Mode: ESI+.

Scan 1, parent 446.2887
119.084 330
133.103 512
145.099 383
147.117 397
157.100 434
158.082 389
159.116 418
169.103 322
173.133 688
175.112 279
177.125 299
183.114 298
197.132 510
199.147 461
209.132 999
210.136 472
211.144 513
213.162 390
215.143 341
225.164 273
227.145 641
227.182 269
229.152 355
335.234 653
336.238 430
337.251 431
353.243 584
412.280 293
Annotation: Composition C26H40NO5+; not identified further. Likely class: Steroids and steroid derivatives. Estimated probability 0.92. Observed at 4.6 min.
Peaks:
  m/z 147.117 C11H15+
  m/z 157.100 C12H13+
  m/z 158.082 C7H12NO3+
  m/z 159.116 C12H15+
  m/z 173.133 C13H17+
  m/z 175.112 C12H15O+
  m/z 197.132 C15H17+
  m/z 199.147 C15H19+
  m/z 209.132 C16H17+
  m/z 213.162 C16H21+
  m/z 215.143 C15H19O+
  m/z 225.164 C17H21+
  m/z 335.234 C24H31O+
  m/z 337.251 C24H33O+
  m/z 353.243 C24H33O2+ (C2H7NO3 lost)

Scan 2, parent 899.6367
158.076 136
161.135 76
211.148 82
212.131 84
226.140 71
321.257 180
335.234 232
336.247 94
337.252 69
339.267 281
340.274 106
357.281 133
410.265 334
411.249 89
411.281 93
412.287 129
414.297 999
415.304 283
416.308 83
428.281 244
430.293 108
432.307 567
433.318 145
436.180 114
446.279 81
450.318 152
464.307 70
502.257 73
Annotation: Composition C52H87N2O10+; not identified further. Likely class: Steroids and steroid derivatives. Estimated probability 1.00. Observed at 4.5 min.
Peaks:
  m/z 211.148 C16H19+
  m/z 321.257 C24H33+
  m/z 337.252 C24H33O+
  m/z 339.267 C24H35O+
  m/z 412.287 C19H42NO8+
  m/z 414.297 C26H40NO3+
  m/z 415.304 C23H43O6+
  m/z 430.293 C26H40NO4+
  m/z 450.318 C26H44NO5+
Ranked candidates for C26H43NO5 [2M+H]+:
  Glycoursodeoxycholic acid, CC(CCC(=O)NCC(=O)O)C1CCC2C3C(O)CC4CC(O)CCC4(C)C3CCC12C (0.30)
  Glycohyodeoxycholic acid, CC(CCC(=O)NCC(=O)O)C1CCC2C3CC(O)C4CC(O)CCC4(C)C3CCC12C (0.10)
  other (0.60)

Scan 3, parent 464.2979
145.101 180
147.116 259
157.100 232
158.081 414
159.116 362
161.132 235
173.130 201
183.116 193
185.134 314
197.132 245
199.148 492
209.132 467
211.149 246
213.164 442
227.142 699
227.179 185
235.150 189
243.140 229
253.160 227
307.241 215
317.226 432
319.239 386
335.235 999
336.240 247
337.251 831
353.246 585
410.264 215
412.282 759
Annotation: Level 3: related to the [M+H-H2O]+ ion of glycocholic acid, CC(CCC(=O)NCC(=O)O)C1CCC2C3C(O)CC4CC(O)CCC4(C)C3CC(O)C12C, with +O (+15.9949 Da). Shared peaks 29, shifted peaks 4. Ion formula C26H42NO6+. Treat the relationship as a lead only. Observed at 4.3 min.
Peaks:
  m/z 145.101 C11H13+
  m/z 147.116 C11H15+
  m/z 157.100 C12H13+
  m/z 158.081 C7H12NO3+
  m/z 159.116 C12H15+
  m/z 161.132 C12H17+
  m/z 183.116 C14H15+
  m/z 197.132 C15H17+
  m/z 199.148 C15H19+
  m/z 209.132 C16H17+
  m/z 211.149 C16H19+
  m/z 213.164 C16H21+
  m/z 227.142 C16H19O+
  m/z 227.179 C17H23+
  m/z 253.160 C18H21O+
  m/z 319.239 C24H31+
  m/z 335.235 C24H31O+
  m/z 337.251 C24H33O+
  m/z 353.246 C24H33O2+

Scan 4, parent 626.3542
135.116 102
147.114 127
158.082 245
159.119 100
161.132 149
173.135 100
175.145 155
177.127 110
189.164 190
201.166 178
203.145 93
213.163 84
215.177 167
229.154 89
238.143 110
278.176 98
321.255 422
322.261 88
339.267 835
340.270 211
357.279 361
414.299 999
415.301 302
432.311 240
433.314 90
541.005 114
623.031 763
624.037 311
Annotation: Likely formula C32H51NO11 ([M+H]+, ion C32H52NO11+). Likely class: Steroids and steroid derivatives. Estimated probability 0.93. Observed at 4.2 min.
Peaks:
  m/z 135.116 C10H15+
  m/z 158.082 C7H12NO3+
  m/z 161.132 C12H17+
  m/z 177.127 C12H17O+
  m/z 189.164 C14H21+
  m/z 213.163 C16H21+
  m/z 238.143 C13H20NO3+
  m/z 278.176 C16H24NO3+
  m/z 321.255 C24H33+
  m/z 339.267 C24H35O+
  m/z 357.279 C24H37O2+
  m/z 414.299 C26H40NO3+
  m/z 432.311 C26H42NO4+
Ranked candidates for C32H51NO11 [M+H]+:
  Glycochenodeoxycholic acid 3-glucuronide, CC(CCC(=O)NCC(=O)O)C1CCC2C3C(O)CC4CC(OC5OC(C(=O)O)C(O)C(O)C5O)CCC4(C)C3CCC12C (0.23)
  CC(CCC(=O)NCC(=O)O)C1CCC2C3CCC4CC(OC5OC(C(=O)O)C(O)C(O)C5O)CCC4(C)C3CC(O)C12C (in silico) (0.08)
  other (0.69)

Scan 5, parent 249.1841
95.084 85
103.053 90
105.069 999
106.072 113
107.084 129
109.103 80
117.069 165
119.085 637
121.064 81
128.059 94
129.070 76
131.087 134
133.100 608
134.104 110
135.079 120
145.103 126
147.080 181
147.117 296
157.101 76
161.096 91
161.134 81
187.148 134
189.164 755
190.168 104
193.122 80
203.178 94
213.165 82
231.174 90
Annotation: Composition C16H25O2+; not identified further. Estimated probability 1.00. Observed at 3.9 min.
Peaks:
  m/z 95.084 C7H11+
  m/z 103.053 C8H7+
  m/z 105.069 C8H9+
  m/z 107.084 C8H11+
  m/z 117.069 C9H9+
  m/z 119.085 C9H11+
  m/z 121.064 C8H9O+
  m/z 129.070 C10H9+
  m/z 133.100 C10H13+
  m/z 135.079 C9H11O+
  m/z 147.080 C10H11O+
  m/z 147.117 C11H15+
  m/z 161.096 C11H13O+ (C5H12O lost)
  m/z 187.148 C14H19+ (C2H6O2 lost)
  m/z 189.164 C14H21+ (C2H4O2 lost)
  m/z 193.122 C12H17O2+ (C4H8 lost)
  m/z 203.178 C15H23+ (CH2O2 lost)
  m/z 213.165 C16H21+ (2 H2O lost)
  m/z 231.174 C16H23O+ (H2O lost)

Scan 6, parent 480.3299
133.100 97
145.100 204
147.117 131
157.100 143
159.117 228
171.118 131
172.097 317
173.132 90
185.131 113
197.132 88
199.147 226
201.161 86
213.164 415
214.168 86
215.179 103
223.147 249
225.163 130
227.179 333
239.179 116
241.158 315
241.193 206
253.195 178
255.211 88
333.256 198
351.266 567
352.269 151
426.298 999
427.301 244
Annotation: Level 3: related to the [M+H]+ ion of glycocholic acid, CC(CCC(=O)NCC(=O)O)C1CCC2C3C(O)CC4CC(O)CCC4(C)C3CC(O)C12C, with +CH2 (+14.0157 Da). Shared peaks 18, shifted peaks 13. Formula C27H45NO6, [M+H]+. The scaffold is a hypothesis. Observed at 4.8 min.
Peaks:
  m/z 133.100 C10H13+
  m/z 145.100 C11H13+
  m/z 147.117 C11H15+
  m/z 157.100 C12H13+
  m/z 159.117 C12H15+
  m/z 172.097 C8H14NO3+
  m/z 173.132 C13H17+
  m/z 185.131 C14H17+
  m/z 197.132 C15H17+
  m/z 199.147 C15H19+
  m/z 213.164 C16H21+
  m/z 215.179 C16H23+
  m/z 223.147 C17H19+
  m/z 225.163 C17H21+
  m/z 227.179 C17H23+
  m/z 239.179 C18H23+
  m/z 241.158 C17H21O+
  m/z 241.193 C18H25+
  m/z 253.195 C19H25+
  m/z 255.211 C19H27+
  m/z 333.256 C25H33+
  m/z 351.266 C25H35O+
  m/z 426.298 C27H40NO3+ (3 H2O lost)

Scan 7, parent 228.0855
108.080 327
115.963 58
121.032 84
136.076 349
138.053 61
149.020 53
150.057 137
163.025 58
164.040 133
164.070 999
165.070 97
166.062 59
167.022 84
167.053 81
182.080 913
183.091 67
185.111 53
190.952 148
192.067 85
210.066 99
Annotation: Composition C10H14NO5+; not identified further. Estimated probability 0.95. Observed at 2.3 min.
Peaks:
  m/z 108.080 C7H10N+
  m/z 136.076 C8H10NO+ (C2H4O4 lost)
  m/z 138.053 C7H8NO2+ (C3H6O3 lost)
  m/z 164.070 C9H10NO2+ (CH2O2 + H2O lost)
  m/z 182.080 C9H12NO3+ (CH2O2 lost)

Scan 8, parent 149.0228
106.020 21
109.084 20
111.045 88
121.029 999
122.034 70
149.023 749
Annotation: Composition C8H5O3+; not identified further. Estimated probability 1.00. Observed at 4.5 min.
Peaks:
  m/z 121.029 C7H5O2+ (CO lost)
  m/z 149.023 C8H5O3+ (precursor)

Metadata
Source given for the study: animalia
Mass spectrometer: maXis
Preparation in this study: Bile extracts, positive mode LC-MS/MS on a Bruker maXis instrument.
Method: positive mode LC-MS/MS, maXis
Material: bile
Title: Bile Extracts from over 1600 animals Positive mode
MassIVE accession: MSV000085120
